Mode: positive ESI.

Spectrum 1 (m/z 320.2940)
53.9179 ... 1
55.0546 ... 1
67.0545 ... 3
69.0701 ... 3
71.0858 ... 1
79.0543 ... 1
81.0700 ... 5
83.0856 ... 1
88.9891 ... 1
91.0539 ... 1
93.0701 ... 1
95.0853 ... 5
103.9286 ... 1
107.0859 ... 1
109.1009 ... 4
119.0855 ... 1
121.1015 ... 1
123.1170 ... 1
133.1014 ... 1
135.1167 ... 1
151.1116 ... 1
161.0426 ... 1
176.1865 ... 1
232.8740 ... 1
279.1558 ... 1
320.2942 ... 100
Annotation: The ion is C21H38NO+. Confidence 0.98. RT 314 s.
Assigned peaks: 320.2942 = precursor | 151.1116 = C10H15O+ | 135.1167 = C10H15+ | 123.1170 = C9H15+ | 121.1015 = C9H13+ | 119.0855 = C9H11+ | 109.1009 = C8H13+ | 107.0859 = C8H11+ | 95.0853 = C7H11+ | 93.0701 = C7H9+ | 91.0539 = C7H7+ | 83.0856 = C6H11+ | 81.0700 = C6H9+ | 79.0543 = C6H7+ | 71.0858 = C5H11+ | 69.0701 = C5H9+ | 67.0545 = C5H7+ | 55.0546 = C4H7+

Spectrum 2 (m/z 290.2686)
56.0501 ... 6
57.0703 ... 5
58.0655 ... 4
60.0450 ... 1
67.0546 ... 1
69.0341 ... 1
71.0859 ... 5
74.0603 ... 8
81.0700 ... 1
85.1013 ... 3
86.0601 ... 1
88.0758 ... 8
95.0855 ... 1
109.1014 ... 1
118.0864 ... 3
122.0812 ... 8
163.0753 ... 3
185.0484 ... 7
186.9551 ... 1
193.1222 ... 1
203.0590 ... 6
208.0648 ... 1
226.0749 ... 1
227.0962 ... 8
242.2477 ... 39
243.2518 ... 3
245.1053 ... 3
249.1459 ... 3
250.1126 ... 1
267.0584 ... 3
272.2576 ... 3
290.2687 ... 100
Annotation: The ion is C16H36NO3+. Confidence 0.97. RT 315 s.
Chance of each structure for C16H32O3 [M+NH4]+: hydroxyhexadecanoate, CCCCCCCCCCCCCCC(O)C(=O)O 7% | 16-hydroxypalmitic acid, O=C(O)CCCCCCCCCCCCCCCO 4% | none of these 89%
Assigned peaks: 290.2687 = precursor | 272.2576 = C16H34NO2+ (loss of H2O) | 242.2477 = C15H32NO+ (loss of CH4O2) | 122.0812 = C4H12NO3+ | 118.0864 = C5H12NO2+ | 88.0758 = C4H10NO+ | 85.1013 = C6H13+ | 74.0603 = C3H8NO+ | 71.0859 = C5H11+ | 58.0655 = C3H8N+ | 57.0703 = C4H9+ | 56.0501 = C3H6N+

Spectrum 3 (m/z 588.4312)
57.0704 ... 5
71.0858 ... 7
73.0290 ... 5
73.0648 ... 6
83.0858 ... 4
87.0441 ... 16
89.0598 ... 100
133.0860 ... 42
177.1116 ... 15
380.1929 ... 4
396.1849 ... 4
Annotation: Likely formula C28H58O11 ([M+NH4]+, ion C28H62NO11+). Likely class: Organooxygen compounds. Confidence 0.98. RT 316 s.
Chance of each structure for C28H58O11 [M+NH4]+: CCCCCCCCOCCOCCOCCOCCOCCOCCOCCOCCOCCOCCO 50% | CCCCC(CC)COCCOCCOCCOCCOCCOCCOCCOCCOCCOCCO 6% | none of these 44%
Assigned peaks: 177.1116 = C8H17O4+ | 89.0598 = C4H9O2+ | 87.0441 = C4H7O2+ | 83.0858 = C6H11+ | 73.0648 = C4H9O+ | 73.0290 = C3H5O2+ | 71.0858 = C5H11+ | 57.0704 = C4H9+

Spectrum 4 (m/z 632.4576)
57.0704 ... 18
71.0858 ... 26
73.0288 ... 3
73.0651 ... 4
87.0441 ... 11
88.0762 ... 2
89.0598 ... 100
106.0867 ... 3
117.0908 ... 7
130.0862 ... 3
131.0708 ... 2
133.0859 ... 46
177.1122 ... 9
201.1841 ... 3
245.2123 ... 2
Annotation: Level 3: related to the [M+NH4]+ ion of Polidocanol, CCCCCCCCCCCCOCCOCCOCCOCCOCCOCCOCCOCCOCCO, with +O2 (+31.9898 Da). That gives C30H62O12 ([M+NH4]+). Likely change: two more oxygens. The formula is firmer than the structure. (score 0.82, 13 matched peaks). RT 316 s.
Assigned peaks: 201.1841 = C12H25O2+ | 177.1122 = C8H17O4+ | 131.0708 = C6H11O3+ | 117.0908 = C6H13O2+ | 89.0598 = C4H9O2+ | 87.0441 = C4H7O2+ | 73.0651 = C4H9O+ | 73.0288 = C3H5O2+ | 71.0858 = C5H11+ | 57.0704 = C4H9+

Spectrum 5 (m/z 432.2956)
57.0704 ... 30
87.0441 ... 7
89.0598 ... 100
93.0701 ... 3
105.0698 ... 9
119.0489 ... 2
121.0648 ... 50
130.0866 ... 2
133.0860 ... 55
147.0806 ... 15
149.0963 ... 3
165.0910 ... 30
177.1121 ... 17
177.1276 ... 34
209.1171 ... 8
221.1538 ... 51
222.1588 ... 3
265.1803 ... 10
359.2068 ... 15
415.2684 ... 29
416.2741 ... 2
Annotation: Likely formula C22H38O7 ([M+NH4]+, ion C22H42NO7+). Confidence 0.99. RT 318 s.
Chance of each structure for C22H38O7 [M+NH4]+: CC(C)(C)c1ccc(OCCOCCOCCOCCOCCOCCO)cc1 (in silico) 13% | none of these 87%
Assigned peaks: 415.2684 = C22H39O7+ (loss of NH3) | 359.2068 = C18H31O7+ (loss of C4H11N) | 221.1538 = C14H21O2+ | 209.1171 = C12H17O3+ | 177.1276 = C12H17O+ | 177.1121 = C8H17O4+ | 165.0910 = C10H13O2+ | 147.0806 = C10H11O+ | 121.0648 = C8H9O+ | 105.0698 = C8H9+ | 89.0598 = C4H9O2+ | 87.0441 = C4H7O2+ | 57.0704 = C4H9+

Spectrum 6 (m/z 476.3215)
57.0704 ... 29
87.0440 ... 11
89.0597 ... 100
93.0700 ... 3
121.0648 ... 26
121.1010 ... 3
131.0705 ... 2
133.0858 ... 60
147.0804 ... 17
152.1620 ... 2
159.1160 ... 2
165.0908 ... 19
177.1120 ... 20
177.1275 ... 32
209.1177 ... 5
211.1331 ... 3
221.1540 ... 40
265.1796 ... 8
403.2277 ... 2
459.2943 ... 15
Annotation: Likely formula C24H42O8 ([M+NH4]+, ion C24H46NO8+). Confidence 0.98. RT 319 s.
Chance of each structure for C24H42O8 [M+NH4]+: CC(C)(C)c1ccc(OCCOCCOCCOCCOCCOCCOCCO)cc1 (in silico) 12% | CCC(C)c1ccc(OCCOCCOCCOCCOCCOCCOCCO)cc1 (in silico) 3% | none of these 85%
Assigned peaks: 459.2943 = C24H43O8+ (loss of NH3) | 221.1540 = C14H21O2+ | 209.1177 = C12H17O3+ | 177.1275 = C12H17O+ | 177.1120 = C8H17O4+ | 165.0908 = C10H13O2+ | 147.0804 = C10H11O+ | 121.0648 = C8H9O+ | 89.0597 = C4H9O2+ | 87.0440 = C4H7O2+ | 57.0704 = C4H9+

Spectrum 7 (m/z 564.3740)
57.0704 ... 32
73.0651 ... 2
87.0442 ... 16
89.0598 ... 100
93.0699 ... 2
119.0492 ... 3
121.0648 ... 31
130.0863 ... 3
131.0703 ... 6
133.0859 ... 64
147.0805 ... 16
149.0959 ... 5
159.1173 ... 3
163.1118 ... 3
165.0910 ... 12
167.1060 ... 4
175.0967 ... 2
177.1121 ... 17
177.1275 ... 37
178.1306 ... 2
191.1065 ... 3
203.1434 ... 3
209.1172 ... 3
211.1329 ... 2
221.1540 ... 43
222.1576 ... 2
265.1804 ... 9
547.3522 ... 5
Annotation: Likely formula C28H50O10 ([M+NH4]+, ion C28H54NO10+). Likely class: Benzene and substituted derivatives. Confidence 0.98. RT 320 s.
Chance of each structure for C28H50O10 [M+NH4]+: CC(C)(C)c1ccc(OCCOCCOCCOCCOCCOCCOCCOCCOCCO)cc1 (in silico) 14% | none of these 86%
Assigned peaks: 265.1804 = C16H25O3+ | 221.1540 = C14H21O2+ | 177.1275 = C12H17O+ | 177.1121 = C8H17O4+ | 165.0910 = C10H13O2+ | 149.0959 = C10H13O+ | 147.0805 = C10H11O+ | 131.0703 = C6H11O3+ | 121.0648 = C8H9O+ | 89.0598 = C4H9O2+ | 87.0442 = C4H7O2+ | 57.0704 = C4H9+

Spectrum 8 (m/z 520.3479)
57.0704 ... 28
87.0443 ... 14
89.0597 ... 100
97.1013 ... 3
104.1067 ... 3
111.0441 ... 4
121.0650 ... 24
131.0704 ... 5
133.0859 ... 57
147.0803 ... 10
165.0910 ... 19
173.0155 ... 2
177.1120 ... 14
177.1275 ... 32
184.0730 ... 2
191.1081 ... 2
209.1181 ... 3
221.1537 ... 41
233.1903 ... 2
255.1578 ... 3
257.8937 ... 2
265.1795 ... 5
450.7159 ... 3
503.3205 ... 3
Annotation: Likely formula C26H46O9 ([M+NH4]+, ion C26H50NO9+). Confidence 0.98. RT 321 s.
Assigned peaks: 265.1795 = C16H25O3+ | 221.1537 = C14H21O2+ | 177.1275 = C12H17O+ | 177.1120 = C8H17O4+ | 165.0910 = C10H13O2+ | 147.0803 = C10H11O+ | 131.0704 = C6H11O3+ | 121.0650 = C8H9O+ | 111.0441 = C6H7O2+ | 89.0597 = C4H9O2+ | 87.0443 = C4H7O2+ | 57.0704 = C4H9+

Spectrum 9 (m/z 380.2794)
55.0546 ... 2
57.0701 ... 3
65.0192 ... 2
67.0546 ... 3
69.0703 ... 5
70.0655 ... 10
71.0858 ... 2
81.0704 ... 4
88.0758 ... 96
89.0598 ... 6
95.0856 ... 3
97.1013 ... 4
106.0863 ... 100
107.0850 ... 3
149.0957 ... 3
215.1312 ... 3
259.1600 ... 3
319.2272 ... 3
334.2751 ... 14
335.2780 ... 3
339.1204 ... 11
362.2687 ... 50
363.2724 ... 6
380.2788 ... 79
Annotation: Likely formula C22H37NO4 ([M+H]+, ion C22H38NO4+). Confidence 0.84. RT 322 s.
Assigned peaks: 380.2788 = precursor | 362.2687 = C22H36NO3+ (loss of H2O) | 334.2751 = C21H36NO2+ (loss of CH2O2) | 106.0863 = C4H12NO2+ | 88.0758 = C4H10NO+ | 81.0704 = C6H9+ | 70.0655 = C4H8N+ | 69.0703 = C5H9+

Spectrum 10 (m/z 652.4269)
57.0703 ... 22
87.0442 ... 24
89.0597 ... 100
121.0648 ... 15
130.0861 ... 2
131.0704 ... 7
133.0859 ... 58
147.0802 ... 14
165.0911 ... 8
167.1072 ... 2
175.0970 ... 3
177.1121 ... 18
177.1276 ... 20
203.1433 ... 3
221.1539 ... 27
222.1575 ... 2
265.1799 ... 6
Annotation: Likely formula C32H58O12 ([M+NH4]+, ion C32H62NO12+). Likely class: Benzene and substituted derivatives. Confidence 0.97. RT 323 s.
Chance of each structure for C32H58O12 [M+NH4]+: CC(C)(C)c1ccc(OCCOCCOCCOCCOCCOCCOCCOCCOCCOCCOCCO)cc1 (in silico) 22% | none of these 78%
Assigned peaks: 265.1799 = C16H25O3+ | 221.1539 = C14H21O2+ | 177.1276 = C12H17O+ | 177.1121 = C8H17O4+ | 165.0911 = C10H13O2+ | 147.0802 = C10H11O+ | 131.0704 = C6H11O3+ | 121.0648 = C8H9O+ | 89.0597 = C4H9O2+ | 87.0442 = C4H7O2+ | 57.0703 = C4H9+

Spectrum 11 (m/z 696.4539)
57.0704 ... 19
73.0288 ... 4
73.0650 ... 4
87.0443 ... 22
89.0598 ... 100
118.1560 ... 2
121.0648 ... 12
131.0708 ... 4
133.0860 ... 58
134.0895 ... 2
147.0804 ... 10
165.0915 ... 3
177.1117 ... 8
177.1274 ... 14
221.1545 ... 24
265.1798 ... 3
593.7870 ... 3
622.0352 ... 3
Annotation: Likely formula C34H62O13 ([M+NH4]+, ion C34H66NO13+). Likely class: Benzene and substituted derivatives. Confidence 0.97. RT 323 s.
Chance of each structure for C34H62O13 [M+NH4]+: CC(C)(C)c1ccc(OCCOCCOCCOCCOCCOCCOCCOCCOCCOCCOCCOCCO)cc1 (in silico) 19% | Cc1ccc(C(C)C)c(OCCOCCOCCOCCOCCOCCOCCOCCOCCOCCOCCOCCO)c1 4% | none of these 77%
Assigned peaks: 221.1545 = C14H21O2+ | 177.1274 = C12H17O+ | 177.1117 = C8H17O4+ | 147.0804 = C10H11O+ | 121.0648 = C8H9O+ | 89.0598 = C4H9O2+ | 87.0443 = C4H7O2+ | 73.0650 = C4H9O+ | 57.0704 = C4H9+

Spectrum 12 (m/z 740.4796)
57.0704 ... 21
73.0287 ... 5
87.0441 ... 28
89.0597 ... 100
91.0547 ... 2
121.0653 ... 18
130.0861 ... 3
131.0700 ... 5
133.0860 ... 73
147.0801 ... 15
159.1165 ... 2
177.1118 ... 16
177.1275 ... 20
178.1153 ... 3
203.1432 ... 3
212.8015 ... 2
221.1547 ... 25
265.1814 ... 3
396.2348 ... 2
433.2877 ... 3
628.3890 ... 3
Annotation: Likely formula C36H66O14 ([M+NH4]+, ion C36H70NO14+). Likely class: Benzene and substituted derivatives. Confidence 0.94. RT 324 s.
Chance of each structure for C36H66O14 [M+NH4]+: CC(C)(C)c1ccc(OCCOCCOCCOCCOCCOCCOCCOCCOCCOCCOCCOCCOCCO)cc1 (in silico) 16% | CCCCc1ccc(OCCOCCOCCOCCOCCOCCOCCOCCOCCOCCOCCOCCOCCO)cc1 7% | none of these 77%
Assigned peaks: 177.1275 = C12H17O+ | 177.1118 = C8H17O4+ | 147.0801 = C10H11O+ | 131.0700 = C6H11O3+ | 121.0653 = C8H9O+ | 89.0597 = C4H9O2+ | 87.0441 = C4H7O2+ | 73.0287 = C3H5O2+ | 57.0704 = C4H9+

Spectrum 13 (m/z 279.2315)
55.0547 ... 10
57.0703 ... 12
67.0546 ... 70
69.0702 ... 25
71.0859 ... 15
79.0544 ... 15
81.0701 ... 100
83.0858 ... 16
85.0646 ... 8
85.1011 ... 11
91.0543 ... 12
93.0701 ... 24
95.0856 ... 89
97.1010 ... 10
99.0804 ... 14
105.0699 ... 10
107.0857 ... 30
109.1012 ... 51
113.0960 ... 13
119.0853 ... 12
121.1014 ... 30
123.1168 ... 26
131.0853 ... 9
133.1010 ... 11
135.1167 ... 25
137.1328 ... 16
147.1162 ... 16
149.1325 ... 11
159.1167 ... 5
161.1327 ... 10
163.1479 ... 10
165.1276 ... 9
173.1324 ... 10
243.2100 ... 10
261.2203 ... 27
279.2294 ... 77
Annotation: [M+H-H2O]+ of FA 18:2;O, C18H32O3; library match, given at the level the spectrum supports. RT 332 s.
Assigned peaks: 279.2294 = precursor | 261.2203 = C18H29O+ (loss of H2O) | 243.2100 = C18H27+ (loss of 2 H2O) | 165.1276 = C11H17O+ | 163.1479 = C12H19+ | 161.1327 = C12H17+ | 149.1325 = C11H17+ | 147.1162 = C11H15+ | 137.1328 = C10H17+ | 135.1167 = C10H15+ | 131.0853 = C10H11+ | 123.1168 = C9H15+ | 121.1014 = C9H13+ | 119.0853 = C9H11+ | 113.0960 = C7H13O+ | 109.1012 = C8H13+ | 107.0857 = C8H11+ | 105.0699 = C8H9+ | 99.0804 = C6H11O+ | 97.1010 = C7H13+ | 95.0856 = C7H11+ | 93.0701 = C7H9+ | 91.0543 = C7H7+ | 85.1011 = C6H13+ | 85.0646 = C5H9O+ | 83.0858 = C6H11+ | 81.0701 = C6H9+ | 79.0544 = C6H7+ | 71.0859 = C5H11+ | 69.0702 = C5H9+ | 67.0546 = C5H7+ | 57.0703 = C4H9+ | 55.0547 = C4H7+

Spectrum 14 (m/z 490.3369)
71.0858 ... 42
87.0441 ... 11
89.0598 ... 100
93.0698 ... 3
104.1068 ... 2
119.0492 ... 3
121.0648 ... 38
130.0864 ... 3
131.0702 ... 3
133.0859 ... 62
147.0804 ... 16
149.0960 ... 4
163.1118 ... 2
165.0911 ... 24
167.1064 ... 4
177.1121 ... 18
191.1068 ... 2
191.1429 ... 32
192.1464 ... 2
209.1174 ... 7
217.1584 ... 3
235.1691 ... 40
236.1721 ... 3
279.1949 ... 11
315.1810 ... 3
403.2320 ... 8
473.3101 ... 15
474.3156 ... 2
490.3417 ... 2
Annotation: Likely formula C25H44O8 ([M+NH4]+, ion C25H48NO8+). Confidence 0.98. RT 338 s.
Chance of each structure for C25H44O8 [M+NH4]+: CCC(C)(C)c1ccc(OCCOCCOCCOCCOCCOCCOCCO)cc1 (in silico) 12% | none of these 88%
Assigned peaks: 490.3417 = precursor | 473.3101 = C25H45O8+ (loss of NH3) | 403.2320 = C20H35O8+ (loss of C5H13N) | 235.1691 = C15H23O2+ | 209.1174 = C12H17O3+ | 191.1429 = C13H19O+ | 177.1121 = C8H17O4+ | 167.1064 = C10H15O2+ | 165.0911 = C10H13O2+ | 147.0804 = C10H11O+ | 121.0648 = C8H9O+ | 89.0598 = C4H9O2+ | 87.0441 = C4H7O2+ | 71.0858 = C5H11+

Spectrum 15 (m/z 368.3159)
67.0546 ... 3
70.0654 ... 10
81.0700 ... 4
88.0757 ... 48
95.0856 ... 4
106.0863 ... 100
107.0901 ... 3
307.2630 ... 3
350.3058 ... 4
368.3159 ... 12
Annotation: [M+H]+ of FA 18:2 amide of diethanolamine, C22H41NO3. Confidence 0.97. RT 338 s.
Assigned peaks: 368.3159 = precursor | 106.0863 = C4H12NO2+ | 95.0856 = C7H11+ | 88.0757 = C4H10NO+ | 70.0654 = C4H8N+

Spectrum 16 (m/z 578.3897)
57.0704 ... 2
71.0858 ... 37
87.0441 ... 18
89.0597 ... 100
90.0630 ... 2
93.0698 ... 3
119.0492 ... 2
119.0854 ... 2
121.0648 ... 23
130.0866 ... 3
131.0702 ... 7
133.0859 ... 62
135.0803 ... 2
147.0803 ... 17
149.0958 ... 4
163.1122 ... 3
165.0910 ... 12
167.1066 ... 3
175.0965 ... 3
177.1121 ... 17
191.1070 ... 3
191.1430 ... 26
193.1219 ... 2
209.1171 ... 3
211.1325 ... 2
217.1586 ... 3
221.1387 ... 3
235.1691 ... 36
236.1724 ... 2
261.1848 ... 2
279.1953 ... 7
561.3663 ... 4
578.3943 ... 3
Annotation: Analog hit: Nonoxynol-9 | CCCCCCCCCc1ccc(OCCOCCOCCOCCOCCOCCOCCOCCOCCO)cc1 | [M+NH4]+ | delta -56.0626 | -C4H8. That gives C29H52O10 ([M+NH4]+). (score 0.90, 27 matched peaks). RT 339 s.
Assigned peaks: 578.3943 = precursor | 279.1953 = C17H27O3+ | 235.1691 = C15H23O2+ | 221.1387 = C10H21O5+ | 217.1586 = C15H21O+ | 211.1325 = C12H19O3+ | 209.1171 = C12H17O3+ | 193.1219 = C12H17O2+ | 191.1430 = C13H19O+ | 191.1070 = C12H15O2+ | 177.1121 = C8H17O4+ | 175.0965 = C8H15O4+ | 165.0910 = C10H13O2+ | 163.1122 = C11H15O+ | 149.0958 = C10H13O+ | 147.0803 = C10H11O+ | 135.0803 = C9H11O+ | 131.0702 = C6H11O3+ | 121.0648 = C8H9O+ | 119.0854 = C9H11+ | 119.0492 = C8H7O+ | 93.0698 = C7H9+ | 89.0597 = C4H9O2+ | 87.0441 = C4H7O2+ | 71.0858 = C5H11+ | 57.0704 = C4H9+

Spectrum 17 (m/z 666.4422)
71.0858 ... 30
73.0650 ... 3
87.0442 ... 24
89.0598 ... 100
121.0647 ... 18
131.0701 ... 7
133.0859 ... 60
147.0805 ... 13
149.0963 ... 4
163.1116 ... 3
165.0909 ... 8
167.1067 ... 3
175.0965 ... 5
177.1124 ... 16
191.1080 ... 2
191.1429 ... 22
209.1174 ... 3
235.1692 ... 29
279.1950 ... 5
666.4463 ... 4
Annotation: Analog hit: Nonoxynol-9 | CCCCCCCCCc1ccc(OCCOCCOCCOCCOCCOCCOCCOCCOCCO)cc1 | [M+NH4]+ | delta +31.9898 | +O2. Likely C33H60O12, observed as [M+NH4]+. The link is tentative. RT 340 s.
Assigned peaks: 666.4463 = precursor | 279.1950 = C17H27O3+ | 209.1174 = C12H17O3+ | 177.1124 = C8H17O4+ | 175.0965 = C8H15O4+ | 165.0909 = C10H13O2+ | 163.1116 = C11H15O+ | 149.0963 = C10H13O+ | 147.0805 = C10H11O+ | 131.0701 = C6H11O3+ | 121.0647 = C8H9O+ | 89.0598 = C4H9O2+ | 87.0442 = C4H7O2+ | 71.0858 = C5H11+

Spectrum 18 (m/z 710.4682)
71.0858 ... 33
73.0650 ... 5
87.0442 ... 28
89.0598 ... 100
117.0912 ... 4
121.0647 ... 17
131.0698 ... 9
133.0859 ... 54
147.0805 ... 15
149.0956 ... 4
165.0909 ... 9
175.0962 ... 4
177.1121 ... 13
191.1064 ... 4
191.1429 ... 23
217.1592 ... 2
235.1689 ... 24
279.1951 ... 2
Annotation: Likely formula C35H64O13 ([M+NH4]+, ion C35H68NO13+). Confidence 0.98. RT 340 s.
Chance of each structure for C35H64O13 [M+NH4]+: CCC(C)(C)c1ccc(OCCOCCOCCOCCOCCOCCOCCOCCOCCOCCOCCOCCO)cc1 (in silico) 19% | none of these 81%
Assigned peaks: 235.1689 = C15H23O2+ | 191.1429 = C13H19O+ | 177.1121 = C8H17O4+ | 165.0909 = C10H13O2+ | 147.0805 = C10H11O+ | 131.0698 = C6H11O3+ | 121.0647 = C8H9O+ | 89.0598 = C4H9O2+ | 87.0442 = C4H7O2+ | 73.0650 = C4H9O+ | 71.0858 = C5H11+

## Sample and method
Source: Mus musculus
Mass spectrometer: Q Exactive
Strain: C57BL/6N
Extract: methanol-water (4:1)
Health: healthy
Material: serum
Method: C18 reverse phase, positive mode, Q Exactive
Treatment: control (no sleep deprivation)
Project: ONR Primary - plasma
